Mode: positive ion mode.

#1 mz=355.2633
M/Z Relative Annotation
73.0286 16 C3H5O2+
81.0700 9 C6H9+
89.0597 19
93.0698 8 C7H9+
95.0855 11 C7H11+
105.0698 11 C8H9+
107.0854 13 C8H11+
119.0855 9 C9H11+
121.1010 7 C9H13+
133.0858 9
133.1011 9 C10H13+
145.1011 9 C11H13+
147.1167 8 C11H15+
159.1168 8 C12H15+
199.1480 10 C15H19+
213.1638 10 C16H21+
227.1795 7 C17H23+
355.2631 100 C24H35O2+ (precursor)
Identity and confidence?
Composition C24H35O2+; not identified further. Estimated probability 0.93. It comes off at 197 s.

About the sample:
Source given for the study: environmental samples
Mass spectrometer: Q Exactive
Preparation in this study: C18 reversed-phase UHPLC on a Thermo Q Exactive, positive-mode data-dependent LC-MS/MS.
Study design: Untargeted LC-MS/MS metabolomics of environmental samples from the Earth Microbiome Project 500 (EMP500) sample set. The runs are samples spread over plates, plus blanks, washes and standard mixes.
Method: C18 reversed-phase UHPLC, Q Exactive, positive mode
Data set: EMP 500 Metabolomics
Accession: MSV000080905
